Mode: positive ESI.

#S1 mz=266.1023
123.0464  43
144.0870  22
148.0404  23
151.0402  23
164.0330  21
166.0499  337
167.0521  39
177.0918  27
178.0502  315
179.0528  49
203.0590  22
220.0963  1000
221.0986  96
C13H16NO5+; most likely C13H15NO5 as [M+H]+. No structure assigned. Likely class: Carboxylic acids and derivatives. Confidence 0.98. Retention time: 188 s.
Possible structures for C13H15NO5 [M+H]+ (probability): CC(C)C(C(=O)O)N1Cc2c(O)cc(O)cc2C1=O (in silico) 0.13 | Meyeroguilline A, O=C(O)CCCCN1Cc2c(O)cc(O)cc2C1=O 0.05 | CCCC(C(=O)O)N1Cc2c(O)cc(O)cc2C1=O (in silico) 0.04 | other 0.78
Peak formulas, by exact mass: 166.0499: C8H8NO3+ | 178.0502: C9H8NO3+ (loss of C4H8O2) | 220.0963: C12H14NO3+ (loss of CH2O2)

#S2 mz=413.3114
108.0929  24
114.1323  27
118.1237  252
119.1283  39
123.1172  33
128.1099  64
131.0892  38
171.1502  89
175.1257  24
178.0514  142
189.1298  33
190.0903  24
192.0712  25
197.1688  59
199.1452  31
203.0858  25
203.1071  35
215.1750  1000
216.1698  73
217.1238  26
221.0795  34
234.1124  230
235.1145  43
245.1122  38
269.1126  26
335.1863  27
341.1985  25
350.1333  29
C21H41N4O4+; most likely C21H40N4O4 as [M+H]+. No structure assigned. Confidence 0.94. Retention time: 200 s.
Peak formulas, by exact mass: 118.1237: C6H16NO+ | 171.1502: C9H19N2O+ | 215.1750: C11H23N2O2+ | 216.1698: C10H22N3O2+

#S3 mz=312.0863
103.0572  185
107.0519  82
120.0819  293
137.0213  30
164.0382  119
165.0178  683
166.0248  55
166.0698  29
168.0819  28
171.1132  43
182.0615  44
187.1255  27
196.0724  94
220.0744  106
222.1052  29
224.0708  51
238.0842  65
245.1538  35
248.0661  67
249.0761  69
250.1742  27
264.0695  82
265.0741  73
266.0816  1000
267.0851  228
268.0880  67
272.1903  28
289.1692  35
C17H14NO5+; most likely C17H13NO5 as [M+H]+. No structure assigned. Confidence 0.94. Retention time: 225 s.
Peak formulas, by exact mass: 165.0178: C8H5O4+ | 224.0708: C14H10NO2+ (loss of C3H4O3) | 266.0816: C16H12NO3+ (loss of CH2O2)

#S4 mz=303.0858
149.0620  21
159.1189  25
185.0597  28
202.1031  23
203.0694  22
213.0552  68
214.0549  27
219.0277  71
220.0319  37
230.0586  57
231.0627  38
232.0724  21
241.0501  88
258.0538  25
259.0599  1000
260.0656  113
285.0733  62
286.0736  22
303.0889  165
C16H15O6+; most likely C16H14O6 as [M+H]+. No structure assigned. Confidence 0.96. Retention time: 247 s.
Peak formulas, by exact mass: 213.0552: C13H9O3+ (loss of C3H6O3) | 241.0501: C14H9O4+ (loss of C2H6O2) | 259.0599: C14H11O5+ (loss of C2H4O) | 303.0889: C16H15O6+ (precursor)

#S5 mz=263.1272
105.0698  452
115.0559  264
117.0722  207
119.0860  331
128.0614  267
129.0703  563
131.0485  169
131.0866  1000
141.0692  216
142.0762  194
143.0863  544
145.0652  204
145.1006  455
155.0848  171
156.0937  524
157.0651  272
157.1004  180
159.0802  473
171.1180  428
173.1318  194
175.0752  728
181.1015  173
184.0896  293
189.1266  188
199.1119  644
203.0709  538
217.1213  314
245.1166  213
The ion is C15H19O4+. Confidence 1.00. Retention time: 251 s.
Peak formulas, by exact mass: 105.0698: C8H9+ | 119.0860: C9H11+ | 128.0614: C10H8+• | 129.0703: C10H9+ | 131.0485: C9H7O+ | 131.0866: C10H11+ | 141.0692: C11H9+ | 143.0863: C11H11+ | 145.0652: C10H9O+ | 145.1006: C11H13+ | 155.0848: C12H11+ | 156.0937: C12H12+• | 157.0651: C11H9O+ | 159.0802: C11H11O+ | 171.1180: C13H15+ (loss of C2H4O4) | 175.0752: C11H11O2+ (loss of C4H8O2) | 181.1015: C14H13+ (loss of CH6O4) | 184.0896: C13H12O+• | 199.1119: C14H15O+ (loss of CH2O2 + H2O) | 203.0709: C12H11O3+ (loss of C3H8O) | 245.1166: C15H17O3+ (loss of H2O)

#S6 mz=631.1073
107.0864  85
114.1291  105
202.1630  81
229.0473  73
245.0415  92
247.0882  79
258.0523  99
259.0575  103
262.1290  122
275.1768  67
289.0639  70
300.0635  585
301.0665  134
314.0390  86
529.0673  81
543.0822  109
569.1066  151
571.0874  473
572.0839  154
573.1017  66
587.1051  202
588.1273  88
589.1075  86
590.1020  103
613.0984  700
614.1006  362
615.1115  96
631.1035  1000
Level 4: C22H25F3N2O14S | [M+H]+. Retention time: 264 s.
Peak formulas, by exact mass: 258.0523: C15H7F3N+ | 571.0874: C20H22F3N2O12S+ (loss of C2H4O2) | 572.0839: C21H23F3O13S+• | 573.1017: C20H24F3N2O12S+ (loss of C2H2O2) | 589.1075: C21H26F3NO13S+• | 590.1020: C20H25F3N2O13S+• | 613.0984: C22H24F3N2O13S+ (loss of H2O) | 614.1006: C22H25F3N2O13S+• | 631.1035: C22H26F3N2O14S+ (precursor)

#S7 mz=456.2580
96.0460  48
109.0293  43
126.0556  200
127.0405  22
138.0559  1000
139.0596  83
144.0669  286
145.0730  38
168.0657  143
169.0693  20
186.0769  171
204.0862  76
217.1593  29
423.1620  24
The ion is C23H38NO8+. Likely class: Organooxygen compounds. Confidence 0.99. Retention time: 273 s.
Peak formulas, by exact mass: 109.0293: C6H5O2+ | 126.0556: C6H8NO2+ | 138.0559: C7H8NO2+ | 168.0657: C8H10NO3+ | 186.0769: C8H12NO4+ | 204.0862: C8H14NO5+

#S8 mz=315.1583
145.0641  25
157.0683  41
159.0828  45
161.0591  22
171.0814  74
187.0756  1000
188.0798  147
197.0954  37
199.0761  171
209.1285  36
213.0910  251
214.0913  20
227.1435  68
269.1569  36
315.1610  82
The ion is C19H23O4+. Confidence 1.00. Retention time: 279 s.
Peak formulas, by exact mass: 171.0814: C12H11O+ | 187.0756: C12H11O2+ | 199.0761: C13H11O2+ | 213.0910: C14H13O2+ | 227.1435: C16H19O+ (loss of C3H4O3) | 315.1610: C19H23O4+ (precursor)

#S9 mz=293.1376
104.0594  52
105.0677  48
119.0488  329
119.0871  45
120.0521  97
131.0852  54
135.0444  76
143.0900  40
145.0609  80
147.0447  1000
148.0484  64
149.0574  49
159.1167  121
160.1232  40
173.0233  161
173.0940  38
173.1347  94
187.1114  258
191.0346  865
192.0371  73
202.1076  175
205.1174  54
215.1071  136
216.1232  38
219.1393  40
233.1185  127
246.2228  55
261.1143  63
C16H21O5+; most likely C16H20O5 as [M+H]+. No structure assigned. Confidence 0.94. Retention time: 281 s.
Peak formulas, by exact mass: 119.0488: C8H7O+ | 131.0852: C10H11+ | 135.0444: C8H7O2+ | 147.0447: C9H7O2+ | 159.1167: C12H15+ | 187.1114: C13H15O+ | 191.0346: C10H7O4+ | 215.1071: C14H15O2+ (loss of C2H6O3) | 233.1185: C14H17O3+ (loss of C2H4O2)

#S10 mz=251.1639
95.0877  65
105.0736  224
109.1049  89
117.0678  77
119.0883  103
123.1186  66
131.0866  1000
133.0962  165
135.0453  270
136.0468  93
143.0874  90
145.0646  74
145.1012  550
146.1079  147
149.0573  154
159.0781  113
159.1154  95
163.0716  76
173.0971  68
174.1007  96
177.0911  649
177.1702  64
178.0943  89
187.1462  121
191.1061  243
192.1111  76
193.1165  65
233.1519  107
C15H23O3+; most likely C15H22O3 as [M+H]+. No structure assigned. Confidence 0.92. Retention time: 285 s.
Peak formulas, by exact mass: 131.0866: C10H11+ | 145.1012: C11H13+ | 173.0971: C12H13O+ (loss of C3H10O2) | 177.0911: C11H13O2+ (loss of C4H10O) | 191.1061: C12H15O2+ (loss of C3H8O)

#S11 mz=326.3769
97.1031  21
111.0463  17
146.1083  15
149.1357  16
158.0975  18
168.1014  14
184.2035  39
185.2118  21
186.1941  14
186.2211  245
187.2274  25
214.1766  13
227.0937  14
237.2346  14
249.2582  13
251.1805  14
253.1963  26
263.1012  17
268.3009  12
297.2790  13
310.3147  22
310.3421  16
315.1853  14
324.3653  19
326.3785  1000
[M]+ of C22H48N: Didecyl-dimethylammonium, CCCCCCCCCC[N+](C)(C)CCCCCCCCCC, or an isomer much like it. Likely class: Organonitrogen compounds. Confidence 0.93. Retention time: 409 s.
Possible structures for C22H48N [M]+ (probability): Didecyl-dimethylammonium, CCCCCCCCCC[N+](C)(C)CCCCCCCCCC 0.43 | other 0.57
Peak formulas, by exact mass: 186.2211: C12H28N+ | 268.3009: C18H38N+ (loss of C4H10) | 326.3785: C22H48N+ (precursor)

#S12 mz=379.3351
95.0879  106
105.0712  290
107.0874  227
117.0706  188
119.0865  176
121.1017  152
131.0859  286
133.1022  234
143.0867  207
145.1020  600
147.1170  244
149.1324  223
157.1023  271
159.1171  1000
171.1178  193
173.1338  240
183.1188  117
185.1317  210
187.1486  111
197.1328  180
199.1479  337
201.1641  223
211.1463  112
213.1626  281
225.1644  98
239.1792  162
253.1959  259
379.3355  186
The ion is C28H43+. Confidence 0.96. Retention time: 438 s.
Peak formulas, by exact mass: 117.0706: C9H9+ | 119.0865: C9H11+ | 121.1017: C9H13+ | 131.0859: C10H11+ | 133.1022: C10H13+ | 143.0867: C11H11+ | 145.1020: C11H13+ | 147.1170: C11H15+ | 149.1324: C11H17+ | 157.1023: C12H13+ | 159.1171: C12H15+ | 171.1178: C13H15+ | 173.1338: C13H17+ | 187.1486: C14H19+ | 197.1328: C15H17+ | 199.1479: C15H19+ | 201.1641: C15H21+ | 225.1644: C17H21+ | 239.1792: C18H23+ | 253.1959: C19H25+ | 379.3355: C28H43+ (precursor)

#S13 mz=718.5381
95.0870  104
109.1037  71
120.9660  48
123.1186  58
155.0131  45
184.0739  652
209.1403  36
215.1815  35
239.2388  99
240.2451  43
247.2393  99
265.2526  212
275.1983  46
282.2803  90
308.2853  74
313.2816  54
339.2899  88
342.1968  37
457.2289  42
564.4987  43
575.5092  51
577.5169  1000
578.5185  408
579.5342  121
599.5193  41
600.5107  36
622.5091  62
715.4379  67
The ion is C39H77NO8P+. Likely class: Glycerophospholipids. Confidence 1.00. Retention time: 456 s.
Peak formulas, by exact mass: 184.0739: C5H15NO4P+ | 265.2526: C18H33O+ | 282.2803: C18H36NO+ | 339.2899: C21H39O3+ | 564.4987: C35H66NO4+ | 577.5169: C37H69O4+ | 579.5342: C37H71O4+ | 599.5193: C36H72O4P+

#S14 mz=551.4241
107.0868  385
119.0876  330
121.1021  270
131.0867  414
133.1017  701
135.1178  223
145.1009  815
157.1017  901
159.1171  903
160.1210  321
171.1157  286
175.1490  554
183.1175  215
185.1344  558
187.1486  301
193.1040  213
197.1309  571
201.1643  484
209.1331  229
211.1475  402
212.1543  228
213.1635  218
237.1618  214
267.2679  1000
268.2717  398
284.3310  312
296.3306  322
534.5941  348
The ion is C40H55O+. Likely class: Prenol lipids. Confidence 0.99. Retention time: 500 s.
Peak formulas, by exact mass: 121.1021: C9H13+ | 131.0867: C10H11+ | 133.1017: C10H13+ | 135.1178: C10H15+ | 145.1009: C11H13+ | 157.1017: C12H13+ | 159.1171: C12H15+ | 175.1490: C13H19+ | 183.1175: C14H15+ | 187.1486: C14H19+ | 201.1643: C15H21+ | 209.1331: C16H17+ | 211.1475: C16H19+ | 213.1635: C16H21+ | 267.2679: C18H35O+

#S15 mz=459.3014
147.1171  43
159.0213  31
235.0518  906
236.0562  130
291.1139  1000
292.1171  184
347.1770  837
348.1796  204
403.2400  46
C28H44O3P+; most likely C28H43O3P as [M+H]+. No structure assigned. Likely class: Benzene and substituted derivatives. Confidence 0.91. Retention time: 511 s.
Possible structures for C28H43O3P [M+H]+ (probability): bis(2,4-ditert-butylphenyl) hydrogen phosphite, CC(C)(C)c1ccc(OP(O)Oc2ccc(C(C)(C)C)cc2C(C)(C)C)c(C(C)(C)C)c1 0.49 | bis(3,5-ditert-butylphenyl) hydrogen phosphite, CC(C)(C)c1cc(OP(O)Oc2cc(C(C)(C)C)cc(C(C)(C)C)c2)cc(C(C)(C)C)c1 0.03 | bis(3,4-ditert-butylphenyl) hydrogen phosphite, CC(C)(C)c1ccc(OP(O)Oc2ccc(C(C)(C)C)c(C(C)(C)C)c2)cc1C(C)(C)C 0.03 | other 0.45
Peak formulas, by exact mass: 147.1171: C11H15+ | 235.0518: C12H12O3P+ | 291.1139: C16H20O3P+ | 347.1770: C20H28O3P+ | 403.2400: C24H36O3P+ (loss of C4H8)

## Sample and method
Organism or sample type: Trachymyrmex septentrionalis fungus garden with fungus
Acquired on: maXis
Extract: dichloromethane-methanol 2:1
Strain: JKS1884
Material: fungus garden
Method: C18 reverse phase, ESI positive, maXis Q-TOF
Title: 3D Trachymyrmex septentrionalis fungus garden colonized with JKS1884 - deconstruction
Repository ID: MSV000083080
